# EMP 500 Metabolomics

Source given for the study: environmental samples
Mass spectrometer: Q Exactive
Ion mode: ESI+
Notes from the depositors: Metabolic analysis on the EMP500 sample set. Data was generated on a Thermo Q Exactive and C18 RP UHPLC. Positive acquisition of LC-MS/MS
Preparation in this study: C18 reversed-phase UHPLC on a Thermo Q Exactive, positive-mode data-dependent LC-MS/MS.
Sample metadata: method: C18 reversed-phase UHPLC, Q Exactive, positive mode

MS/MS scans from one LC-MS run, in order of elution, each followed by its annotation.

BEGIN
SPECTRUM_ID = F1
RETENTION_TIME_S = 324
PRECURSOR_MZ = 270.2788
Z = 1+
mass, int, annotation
270.2790, 10000, precursor
228.2324, 5103, C14H30NO+ loss of C3H6
229.2358, 1866, 
57.0704, 840, C4H9+
71.0859, 762, C5H11+
158.1540, 598, C9H20NO+
84.0808, 445, C5H10N+
102.0911, 433, C5H12NO+
80.9480, 431, 
70.0654, 422, C4H8N+
END
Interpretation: Likely formula C17H35NO ([M+H]+, ion C17H36NO+).

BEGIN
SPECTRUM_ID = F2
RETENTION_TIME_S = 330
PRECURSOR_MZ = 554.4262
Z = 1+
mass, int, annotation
73.0287, 10000, C3H5O2+
89.0597, 9521, C4H9O2+
133.0858, 6230, C6H13O3+
57.0704, 4004, C4H9+
71.0859, 3926, C5H11+
85.1014, 1925, C6H13+
80.9482, 1174, 
327.2016, 1041, C14H31O8+
177.1129, 722, C8H17O4+
87.0440, 706, C4H7O2+
END
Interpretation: Likely formula C28H56O9 ([M+NH4]+, ion C28H60NO9+).
Candidates for C28H56O9 [M+NH4]+, with the chance of each: CCCCCCCCCCCCCC(=O)OCCOCCOCCOCCOCCOCCOCCO, p=0.25; not listed, p=0.75

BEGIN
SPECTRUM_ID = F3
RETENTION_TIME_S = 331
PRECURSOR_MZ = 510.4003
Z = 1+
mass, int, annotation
89.0598, 10000, C4H9O2+
73.0287, 6787, C3H5O2+
133.0862, 4778, C6H13O3+
57.0704, 3298, C4H9+
71.0858, 2830, C5H11+
283.1760, 2622, C12H27O7+
85.1013, 2561, C6H13+
177.1124, 2081, C8H17O4+
465.3795, 1431, C25H53O7+ loss of CH3NO
73.0652, 587, C4H9O+
END
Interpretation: Likely formula C26H52O8 ([M+NH4]+, ion C26H56NO8+). Likely class: Carboxylic acids and derivatives.
Candidates for C26H52O8 [M+NH4]+, with the chance of each: CCCCCCCCCCCCCOCCOCCOCCOCCOCCOCCOC=O (in silico), p=0.05; CCCCCCCCCCCCCC(=O)OCCOCCOCCOCCOCCOCCO, p=0.05; not listed, p=0.90

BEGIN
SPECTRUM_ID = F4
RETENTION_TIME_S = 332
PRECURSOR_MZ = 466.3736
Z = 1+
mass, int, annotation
89.0598, 10000, 
73.0287, 6265, C3H5O2+
133.0859, 6177, 
239.1487, 4292, C10H23O6+
71.0859, 3086, C5H11+
57.0703, 2808, C4H9+
421.3515, 2332, C23H49O6+ loss of CH3NO
85.1012, 1534, C6H13+
177.1124, 948, 
80.9480, 490, 
END
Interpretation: Likely formula C24H48O7 ([M+NH4]+, ion C24H52NO7+). Likely class: Carboxylic acids and derivatives.
Candidates for C24H48O7 [M+NH4]+, with the chance of each: CCCCCCCCCCCCCC(=O)OCCOCCOCCOCCOCCO, p=0.07; CCCCCCCCCCCCCOCCOCCOCCOCCOCCOC=O (in silico), p=0.07; CCCCCCCCCCCCOCCOCCOCCOCCOCCOC(C)=O, p=0.04; not listed, p=0.82

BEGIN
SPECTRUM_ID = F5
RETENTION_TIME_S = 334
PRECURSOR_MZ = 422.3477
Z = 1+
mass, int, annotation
73.0287, 10000, C3H5O2+
195.1227, 9941, C8H19O5+
89.0598, 9829, 
133.0861, 5679, 
57.0704, 5005, C4H9+
71.0858, 4524, C5H11+
85.1012, 2786, C6H13+
80.9481, 2391, 
377.3261, 1505, C21H45O5+ loss of CH3NO
177.1123, 1378, 
END
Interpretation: Likely formula C22H44O6 ([M+NH4]+, ion C22H48NO6+).
Candidates for C22H44O6 [M+NH4]+, with the chance of each: CCCCCCCCCCCCCOCCOCCOCCOCCOC=O (in silico), p=0.20; not listed, p=0.80

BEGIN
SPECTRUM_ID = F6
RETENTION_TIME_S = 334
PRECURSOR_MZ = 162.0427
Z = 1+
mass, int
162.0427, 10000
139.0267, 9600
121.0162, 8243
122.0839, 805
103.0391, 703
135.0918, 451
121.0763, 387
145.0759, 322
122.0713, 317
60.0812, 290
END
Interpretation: Unknown.

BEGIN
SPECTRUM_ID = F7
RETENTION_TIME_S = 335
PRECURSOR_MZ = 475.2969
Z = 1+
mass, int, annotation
363.1722, 10000, C20H28O4P+
251.0467, 7920, C12H12O4P+
307.1088, 7305, C16H20O4P+
57.0704, 1965, C4H9+
419.2354, 1830, C24H36O4P+ loss of C4H8
364.1776, 1081, 
252.0505, 571, 
308.1131, 509, 
END
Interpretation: Likely formula C28H43O4P ([M+H]+, ion C28H44O4P+).
Candidates for C28H43O4P [M+H]+, with the chance of each: bis(2,4-ditert-butylphenyl) hydrogen phosphate, CC(C)(C)c1ccc(OP(=O)(O)Oc2ccc(C(C)(C)C)cc2C(C)(C)C)c(C(C)(C)C)c1, p=0.30; bis(2,6-ditert-butylphenyl) hydrogen phosphate, CC(C)(C)c1cccc(C(C)(C)C)c1OP(=O)(O)Oc1c(C(C)(C)C)cccc1C(C)(C)C, p=0.07; CC(C)(C)CC(C)(C)c1ccc(OP(=O)(O)Oc2ccc(C(C)(C)CC(C)(C)C)cc2)cc1, p=0.04; bis(3,5-ditert-butylphenyl) hydrogen phosphate, CC(C)(C)c1cc(OP(=O)(O)Oc2cc(C(C)(C)C)cc(C(C)(C)C)c2)cc(C(C)(C)C)c1, p=0.03; not listed, p=0.56

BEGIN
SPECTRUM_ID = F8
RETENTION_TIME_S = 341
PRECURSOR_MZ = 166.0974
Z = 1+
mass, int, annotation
124.0870, 10000, C6H10N3+ loss of C2H2O
166.0974, 4841, precursor
148.0868, 1580, C8H10N3+ loss of H2O
125.0821, 1172, 
83.0604, 995, C4H7N2+ loss of C4H5NO
125.0710, 912, C6H9N2O+ loss of C2H3N
107.0604, 734, C6H7N2+ loss of C2H5NO
84.0445, 684, C4H6NO+ loss of C4H6N2
149.0709, 502, C8H9N2O+ loss of NH3
69.0338, 414, C4H5O+ loss of C4H7N3
END
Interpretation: Ion formula C8H12N3O+; adduct and structure open.

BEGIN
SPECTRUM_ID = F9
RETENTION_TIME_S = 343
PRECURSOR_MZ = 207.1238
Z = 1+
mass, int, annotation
165.1135, 10000, C8H13N4+ loss of C2H2O
80.9480, 5762, 
207.1245, 5122, precursor
115.9640, 4646, 
166.0974, 4219, C8H12N3O+ loss of C2H3N
148.0867, 2742, C8H10N3+ loss of C2H5NO
124.0868, 2573, C6H10N3+ loss of C4H5NO
133.9745, 1722, 
83.0604, 1721, C4H7N2+
190.0973, 1553, C10H12N3O+ loss of NH3
END
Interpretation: Ion formula C10H15N4O+; adduct and structure open.

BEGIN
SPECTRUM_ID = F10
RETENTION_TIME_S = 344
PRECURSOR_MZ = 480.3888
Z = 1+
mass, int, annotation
89.0597, 10000, 
73.0287, 5625, C3H5O2+
133.0858, 5073, 
239.1487, 4324, C10H23O6+
71.0858, 2798, C5H11+
435.3693, 2235, C24H51O6+ loss of CH3NO
57.0704, 2209, C4H9+
85.1012, 1525, C6H13+
80.9480, 997, 
177.1115, 613, 
END
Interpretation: Likely formula C25H50O7 ([M+NH4]+, ion C25H54NO7+). Likely class: Carboxylic acids and derivatives.
Candidates for C25H50O7 [M+NH4]+, with the chance of each: CCCCCCCCCCCCCCOCCOCCOCCOCCOCCOC=O (in silico), p=0.11; CCCCCCCCCCCCCOCCOCCOCCOCCOCCOC(C)=O, p=0.05; not listed, p=0.84

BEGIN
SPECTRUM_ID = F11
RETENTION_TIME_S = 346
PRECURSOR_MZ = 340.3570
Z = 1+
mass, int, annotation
340.3574, 10000, precursor
322.3474, 1571, C22H44N+ loss of H2O
95.0854, 885, C7H11+
81.0702, 328, C6H9+
57.0339, 315, C3H5O+
69.0701, 281, C5H9+
97.1006, 281, C7H13+
196.1237, 277, 
55.0548, 267, C4H7+
109.1011, 252, C8H13+
END
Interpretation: Ion formula C22H46NO+; adduct and structure open.

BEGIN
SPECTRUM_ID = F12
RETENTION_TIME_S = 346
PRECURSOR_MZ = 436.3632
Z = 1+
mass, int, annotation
89.0597, 10000, 
73.0287, 7358, C3H5O2+
195.1229, 7065, C8H19O5+
133.0859, 4949, 
57.0703, 3074, C4H9+
71.0858, 2595, C5H11+
391.3420, 1958, C22H47O5+ loss of CH3NO
85.1013, 1368, C6H13+
177.1122, 1152, 
107.0700, 377, 
END
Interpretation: Likely formula C23H46O6 ([M+NH4]+, ion C23H50NO6+). Likely class: Carboxylic acids and derivatives.
Candidates for C23H46O6 [M+NH4]+, with the chance of each: CCCCCCCCCCCCCCOCCOCCOCCOCCOC=O (in silico), p=0.21; not listed, p=0.79

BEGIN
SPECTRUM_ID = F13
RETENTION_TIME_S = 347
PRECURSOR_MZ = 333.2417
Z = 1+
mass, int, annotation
67.0545, 10000, C5H7+
93.0698, 9146, C7H9+
91.0542, 8721, C7H7+
95.0855, 7744, C7H11+
81.0700, 7612, C6H9+
79.0544, 7031, C6H7+
333.2420, 6816, precursor
105.0698, 6099, C8H9+
119.0855, 6069, C9H11+
107.0854, 4260, C8H11+
END
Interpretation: Ion formula C21H33O3+; adduct and structure open.

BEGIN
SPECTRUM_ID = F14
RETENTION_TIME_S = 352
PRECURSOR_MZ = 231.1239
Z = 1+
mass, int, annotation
231.1237, 10000, precursor
148.0869, 1880, C8H10N3+ loss of C4H5NO
189.1133, 1373, C10H13N4+ loss of C2H2O
149.0713, 1288, C8H9N2O+ loss of C4H6N2
190.0970, 1272, C10H12N3O+ loss of C2H3N
150.0662, 1149, C7H8N3O+ loss of C5H7N
107.0606, 798, C6H7N2+
83.0603, 414, C4H7N2+
162.9974, 366, 
82.0650, 326, C5H8N+
END
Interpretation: Ion formula C12H15N4O+; adduct and structure open.

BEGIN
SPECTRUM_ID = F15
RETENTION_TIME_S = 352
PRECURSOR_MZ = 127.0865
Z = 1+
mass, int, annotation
127.0865, 10000, precursor
85.0398, 9298, C3H5N2O+ loss of C3H6
59.0608, 8257, C2H7N2+ loss of C4H4O
85.0762, 5713, C4H9N2+ loss of C2H2O
69.0338, 2557, C4H5O+ loss of C2H6N2
68.0498, 2477, C4H6N+ loss of C2H5NO
99.0917, 2177, C5H11N2+ loss of CO
86.0601, 1812, C4H8NO+ loss of C2H3N
82.0654, 1570, C5H8N+ loss of CH3NO
110.0602, 1382, C6H8NO+ loss of NH3
END
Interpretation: Likely formula C6H10N2O ([M+H]+, ion C6H11N2O+).
Candidates for C6H10N2O [M+H]+, with the chance of each: 2,4-dimethyl-4,5-dihydro-1H-pyrimidin-6-one, CC1=NC(C)CC(=O)N1, p=0.27; 2-methyl-1,4,5,6-tetrahydro-1,3-diazepin-7-one, CC1=NCCCC(=O)N1, p=0.06; not listed, p=0.67

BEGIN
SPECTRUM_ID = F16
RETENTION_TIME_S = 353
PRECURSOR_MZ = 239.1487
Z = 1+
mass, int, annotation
89.0597, 10000, C4H9O2+
133.0862, 4045, C6H13O3+
73.0287, 2593, C3H5O2+
80.9479, 1442, 
195.1227, 826, C8H19O5+ loss of C2H4O
239.1520, 660, 
87.0441, 539, C4H7O2+
82.9450, 499, 
180.0387, 408, 
155.0652, 402, 
END
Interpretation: pentaethylene glycol, OCCOCCOCCOCCOCCO; C10H22O6, [M+H]+. No standard was run. Likely class: Organooxygen compounds.
Candidates for C10H22O6 [M+H]+, with the chance of each: pentaethylene glycol, OCCOCCOCCOCCOCCO, p=0.91; not listed, p=0.09

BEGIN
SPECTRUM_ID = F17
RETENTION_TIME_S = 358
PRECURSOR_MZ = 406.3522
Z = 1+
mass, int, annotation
73.0287, 10000, C3H5O2+
89.0598, 3782, 
151.0965, 3049, C6H15O4+
179.0916, 1659, C7H15O5+
57.0704, 1608, C4H9+
71.0858, 1411, C5H11+
85.1012, 1247, C6H13+
318.0844, 321, 
63.0597, 246, 
END
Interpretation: Likely formula C22H44O5 ([M+NH4]+, ion C22H48NO5+).
Candidates for C22H44O5 [M+NH4]+, with the chance of each: CCCCCCCCCCCCCCCOCCOCCOCCOC=O (in silico), p=0.16; not listed, p=0.84

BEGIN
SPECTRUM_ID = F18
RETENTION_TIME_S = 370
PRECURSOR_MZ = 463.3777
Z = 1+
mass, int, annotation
139.0754, 10000, C8H11O2+
127.0755, 5059, C7H11O2+
463.3795, 4678, precursor
445.3668, 4299, C29H49O3+ loss of H2O
57.0703, 3291, C4H9+
71.0857, 2891, C5H11+
85.1012, 2637, C6H13+
347.3318, 2322, C24H43O+
417.3733, 2201, C28H49O2+ loss of CH2O2
83.0856, 1744, C6H11+
END
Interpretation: Ion formula C29H51O4+; adduct and structure open.

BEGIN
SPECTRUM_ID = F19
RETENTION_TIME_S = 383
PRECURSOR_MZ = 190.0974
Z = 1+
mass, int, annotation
190.0972, 10000, precursor
125.0710, 5679, C6H9N2O+ loss of C4H3N
107.0603, 5425, C6H7N2+ loss of C4H5NO
84.0445, 2705, C4H6NO+
123.9721, 1670, 
66.0341, 1149, C4H4N+
121.9727, 798, 
148.0867, 743, C8H10N3+ loss of C2H2O
122.9643, 423, 
120.9490, 396, 
END
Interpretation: Likely formula C10H11N3O ([M+H]+, ion C10H12N3O+).
Candidates for C10H11N3O [M+H]+, with the chance of each: Cc1cc(C)n2c(=O)cc(C)nc2n1 (in silico), p=0.20; not listed, p=0.80

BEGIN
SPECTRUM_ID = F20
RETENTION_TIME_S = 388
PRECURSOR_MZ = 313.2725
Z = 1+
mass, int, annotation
313.2726, 10000, precursor
57.0703, 6558, C4H9+
71.0858, 5161, C5H11+
85.1012, 3674, C6H13+
95.0855, 2910, C7H11+
109.1014, 2255, C8H13+
57.0339, 2150, C3H5O+
83.0855, 1713, C6H11+
69.0700, 1115, C5H9+
123.1169, 892, C9H15+
END
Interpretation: Ion formula C19H37O3+; adduct and structure open.

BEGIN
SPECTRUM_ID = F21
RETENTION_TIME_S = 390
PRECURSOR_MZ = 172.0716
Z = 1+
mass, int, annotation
130.0611, 10000, C4H8N3O2+ loss of C2H2O
89.0710, 1017, C3H9N2O+ loss of C3HNO2
72.0446, 686, C3H6NO+
172.0711, 447, precursor
100.1120, 355, 
END
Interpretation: Likely formula C6H9N3O3 ([M+H]+, ion C6H10N3O3+).
Candidates for C6H9N3O3 [M+H]+, with the chance of each: 1-[2-(nitromethylidene)imidazolidin-1-yl]ethanone, CC(=O)N1CCNC1=C[N+](=O)[O-], p=0.11; not listed, p=0.89

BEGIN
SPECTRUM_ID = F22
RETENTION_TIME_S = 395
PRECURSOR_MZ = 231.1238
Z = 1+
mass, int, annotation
231.1240, 10000, precursor
150.0663, 2961, C7H8N3O+ loss of C5H7N
148.0869, 1499, C8H10N3+ loss of C4H5NO
107.0603, 1440, C6H7N2+
83.0605, 1212, C4H7N2+
149.0711, 858, C8H9N2O+ loss of C4H6N2
82.0651, 660, C5H8N+
190.0972, 423, C10H12N3O+ loss of C2H3N
125.0707, 386, C6H9N2O+
121.9726, 224, 
END
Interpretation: Likely formula C12H14N4O ([M+H]+, ion C12H15N4O+).
Candidates for C12H14N4O [M+H]+, with the chance of each: Cc1cc(-n2c(C)nc(C)cc2=O)nc(C)n1 (in silico), p=0.06; Cc1cc(N2N=C(C3CC3)CC2=O)nc(C)n1, p=0.04; not listed, p=0.90

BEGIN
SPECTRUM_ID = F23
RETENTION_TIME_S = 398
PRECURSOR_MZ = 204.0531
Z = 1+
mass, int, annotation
162.0427, 10000, C6H9KN3+ loss of C2H2O
85.0285, 2959, 
139.0270, 1512, C4H8KN2O+ loss of C4H3N
121.0162, 847, C4H6KN2+ loss of C4H5NO
60.0811, 365, 
181.0044, 317, 
162.1027, 253, 
145.0499, 237, 
END
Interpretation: Likely formula C8H11N3O ([M+K]+, ion C8H11KN3O+). Likely class: Organonitrogen compounds. Another ion of the same compound would help confirm this.

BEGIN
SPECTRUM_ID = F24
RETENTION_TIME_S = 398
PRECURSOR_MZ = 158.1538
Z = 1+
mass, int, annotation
158.1540, 10000, precursor
102.0914, 3252, C5H12NO+ loss of C4H8
100.0757, 3206, C5H10NO+ loss of C4H10
99.0803, 2090, C6H11O+ loss of C3H9N
117.9597, 632, 
99.0915, 618, 
57.0705, 595, C4H9+
115.0872, 457, 
58.0656, 438, C3H8N+
60.0449, 427, C2H6NO+ loss of C7H14
END
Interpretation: Likely formula C9H19NO ([M+H]+, ion C9H20NO+).
Candidates for C9H19NO [M+H]+, with the chance of each: N,N-dibutylformamide, CCCCN(C=O)CCCC, p=0.08; N-heptylacetamide, CCCCCCCNC(C)=O, p=0.05; 3-methyl-N-propylpentanamide, CCCNC(=O)CC(C)CC, p=0.05; not listed, p=0.82

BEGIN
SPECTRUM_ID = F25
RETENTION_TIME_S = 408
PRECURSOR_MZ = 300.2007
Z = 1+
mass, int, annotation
89.0597, 10000, C4H9O2+
133.0860, 5283, C6H13O3+
283.1752, 3975, C12H27O7+ loss of NH3
177.1119, 914, 
249.1630, 787, 
153.1037, 762, 
END
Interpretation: Hexaethylene glycol, OCCOCCOCCOCCOCCOCCO; C12H26O7, [M+NH4]+. No standard was run. Likely class: Organooxygen compounds.
Candidates for C12H26O7 [M+NH4]+, with the chance of each: Hexaethylene glycol, OCCOCCOCCOCCOCCOCCO, p=0.93; not listed, p=0.07

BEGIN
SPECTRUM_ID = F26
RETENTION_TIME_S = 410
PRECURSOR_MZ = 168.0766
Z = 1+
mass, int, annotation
150.0662, 10000, C7H8N3O+ loss of H2O
168.0768, 7603, precursor
126.0662, 2739, C5H8N3O+ loss of C2H2O
125.0822, 1133, 
146.0297, 967, 
127.0600, 717, 
127.0500, 626, C5H7N2O2+ loss of C2H3N
151.0696, 493, 
118.0350, 477, 
85.0396, 420, C3H5N2O+ loss of C4H5NO
END
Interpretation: Likely formula C7H9N3O2 ([M+H]+, ion C7H10N3O2+).
Candidates for C7H9N3O2 [M+H]+, with the chance of each: N-(6-methoxypyrimidin-4-yl)acetamide, COc1cc(NC(C)=O)ncn1, p=0.06; CC(=O)c1c(N)nc(C)[nH]c1=O (in silico), p=0.04; N-(2-methyl-6-oxo-1H-pyrimidin-4-yl)acetamide, CC(=O)Nc1cc(=O)[nH]c(C)n1 (in silico), p=0.03; not listed, p=0.87

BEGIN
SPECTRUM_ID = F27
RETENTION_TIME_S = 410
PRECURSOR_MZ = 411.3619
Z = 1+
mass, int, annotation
97.0648, 10000, C6H9O+
109.0648, 9712, C7H9O+
411.3618, 6582, precursor
69.0703, 2080, C5H9+
97.1011, 986, C7H13+
109.1013, 880, C8H13+
57.0704, 580, C4H9+
83.0857, 539, C6H11+
69.0296, 534, 
135.1166, 504, C10H15+
END
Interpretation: Ion formula C29H47O+; adduct and structure open.

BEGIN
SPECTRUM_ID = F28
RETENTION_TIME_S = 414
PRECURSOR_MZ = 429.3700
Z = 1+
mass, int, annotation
165.0910, 10000, C10H13O2+
429.3729, 2465, precursor
163.1115, 1619, C11H15O+
164.0832, 1401, C10H12O2+•
57.0703, 1213, C4H9+
205.1225, 1203, C13H17O2+
191.1068, 1066, C12H15O2+
71.0858, 972, C5H11+
177.0916, 840, C11H13O2+
149.0959, 702, C10H13O+
END
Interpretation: Ion formula C29H49O2+; adduct and structure open. Likely class: Prenol lipids.
Candidates, with the chance of each: Cc1c(C)c2c(c(C)c1O)C=CC(C)(CCCC(C)CCCC(C)CCCC(C)C)O2 as [M+H]+, p=0.12; Tocopherylquinone, CC1=C(C)C(=O)C(CCC(C)(O)CCCC(C)CCCC(C)CCCC(C)C)=C(C)C1=O as [M+H-H2O]+, p=0.09; Cc1c(C)c2c(c(C)c1O)CCC(C)(CCCC(C)CCCC(C)CCCC(C)(C)O)O2 as [M+H-H2O]+, p=0.04; 13-hydroxy-alpha-tocopherol, Cc1c(C)c2c(c(C)c1O)CCC(C)(CCCC(C)CCCC(C)CCCC(C)CO)O2 as [M+H-H2O]+, p=0.03; not listed, p=0.72

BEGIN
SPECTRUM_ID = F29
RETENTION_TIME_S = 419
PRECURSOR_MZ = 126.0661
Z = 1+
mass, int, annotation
126.0662, 10000, precursor
84.0445, 879, C4H6NO+ loss of CH2N2
85.0397, 380, C3H5N2O+ loss of C2H3N
85.0285, 163, 
84.0555, 138, C3H6N3+ loss of C2H2O
107.0604, 100, 
59.0609, 96, C2H7N2+ loss of C3HNO
85.0474, 82, 
68.0500, 58, C4H6N+ loss of CH2N2O
END
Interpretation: Ion formula C5H8N3O+; adduct and structure open. Likely class: Diazines.

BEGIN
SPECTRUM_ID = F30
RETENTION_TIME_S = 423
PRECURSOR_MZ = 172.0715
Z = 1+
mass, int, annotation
130.0611, 10000, C4H8N3O2+ loss of C2H2O
89.0709, 1033, C3H9N2O+ loss of C3HNO2
72.0447, 775, C3H6NO+
172.0719, 422, precursor
100.1122, 371, 
131.0814, 345, 
END
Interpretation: Likely formula C6H9N3O3 ([M+H]+, ion C6H10N3O3+).
Candidates for C6H9N3O3 [M+H]+, with the chance of each: CC(=O)NC1CNC(=O)NC1=O (in silico), p=0.09; N-(4-methyl-2,5-dioxoimidazolidin-4-yl)acetamide, CC(=O)NC1(C)NC(=O)NC1=O, p=0.08; N-[(2,5-dioxoimidazolidin-4-yl)methyl]acetamide, CC(=O)NCC1NC(=O)NC1=O, p=0.07; N-(3-methyl-2,5-dioxoimidazolidin-4-yl)acetamide, CC(=O)NC1C(=O)NC(=O)N1C, p=0.05; not listed, p=0.71

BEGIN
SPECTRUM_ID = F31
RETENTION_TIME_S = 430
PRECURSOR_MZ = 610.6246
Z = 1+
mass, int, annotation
282.2784, 10000, C18H36NO+
310.3095, 8579, C20H40NO+
281.2945, 4224, C18H37N2+
565.5646, 3130, C36H73N2O2+ loss of C2H7N
309.3267, 2937, C20H41N2+
299.3054, 2808, C18H39N2O+
327.3370, 2418, C20H43N2O+
283.2817, 827, 
115.8976, 461, 
84.8868, 441, 
END
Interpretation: Ion formula C38H80N3O2+; adduct and structure open. Another ion of the same compound would help confirm this.

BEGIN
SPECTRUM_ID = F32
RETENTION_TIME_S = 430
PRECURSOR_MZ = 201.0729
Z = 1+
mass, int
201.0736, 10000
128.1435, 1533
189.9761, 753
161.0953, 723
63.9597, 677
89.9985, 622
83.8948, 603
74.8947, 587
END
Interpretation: Unknown.

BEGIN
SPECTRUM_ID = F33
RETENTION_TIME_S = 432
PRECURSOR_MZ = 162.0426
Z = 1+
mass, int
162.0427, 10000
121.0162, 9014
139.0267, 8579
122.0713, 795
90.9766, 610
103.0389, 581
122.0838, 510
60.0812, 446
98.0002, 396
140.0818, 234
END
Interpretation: Unassigned.

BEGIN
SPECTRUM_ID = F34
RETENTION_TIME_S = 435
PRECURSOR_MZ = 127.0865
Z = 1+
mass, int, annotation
127.0866, 10000, precursor
59.0608, 6518, C2H7N2+ loss of C4H4O
85.0761, 4627, C4H9N2+ loss of C2H2O
85.0397, 2932, C3H5N2O+ loss of C3H6
99.0917, 2422, C5H11N2+ loss of CO
69.0338, 2039, C4H5O+ loss of C2H6N2
68.0498, 2000, C4H6N+ loss of C2H5NO
58.0656, 1184, C3H8N+ loss of C3H3NO
82.0652, 1007, C5H8N+ loss of CH3NO
85.0284, 982, 
END
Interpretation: Likely formula C6H10N2O ([M+H]+, ion C6H11N2O+).
Candidates for C6H10N2O [M+H]+, with the chance of each: 2,4-dimethyl-4,5-dihydro-1H-pyrimidin-6-one, CC1=NC(C)CC(=O)N1, p=0.45; 2-methyl-1,4,5,6-tetrahydro-1,3-diazepin-7-one, CC1=NCCCC(=O)N1, p=0.06; not listed, p=0.49

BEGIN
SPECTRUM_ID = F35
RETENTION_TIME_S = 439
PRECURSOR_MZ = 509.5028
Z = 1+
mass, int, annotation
254.2478, 10000, C16H32NO+
282.2787, 9224, C18H36NO+
253.2631, 2888, C16H33N2+
281.2947, 2791, C18H37N2+
271.2743, 2153, C16H35N2O+
299.3055, 1998, C18H39N2O+
509.5014, 589, precursor
283.2816, 490, 
289.3483, 426, 
89.0598, 420, 
END
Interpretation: Likely formula C32H64N2O2 ([M+H]+, ion C32H65N2O2+). Likely class: Fatty Acyls.
Candidates for C32H64N2O2 [M+H]+, with the chance of each: N-[2-(tetradecanoylamino)ethyl]hexadecanamide, CCCCCCCCCCCCCCCC(=O)NCCNC(=O)CCCCCCCCCCCCC, p=0.50; not listed, p=0.50

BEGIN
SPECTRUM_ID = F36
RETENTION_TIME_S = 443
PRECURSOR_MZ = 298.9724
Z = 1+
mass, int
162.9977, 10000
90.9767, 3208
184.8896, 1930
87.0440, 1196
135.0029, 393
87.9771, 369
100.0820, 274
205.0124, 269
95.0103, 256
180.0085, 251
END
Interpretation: Unknown.

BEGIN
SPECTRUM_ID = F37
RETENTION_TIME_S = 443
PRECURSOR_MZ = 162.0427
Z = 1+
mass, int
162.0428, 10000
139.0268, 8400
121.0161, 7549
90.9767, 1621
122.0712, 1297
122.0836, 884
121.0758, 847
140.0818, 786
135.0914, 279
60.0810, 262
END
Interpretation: No confident match or formula.

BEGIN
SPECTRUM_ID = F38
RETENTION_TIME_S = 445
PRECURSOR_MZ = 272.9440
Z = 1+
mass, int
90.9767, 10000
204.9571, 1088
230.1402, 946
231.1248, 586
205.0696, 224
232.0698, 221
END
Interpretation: Unknown.
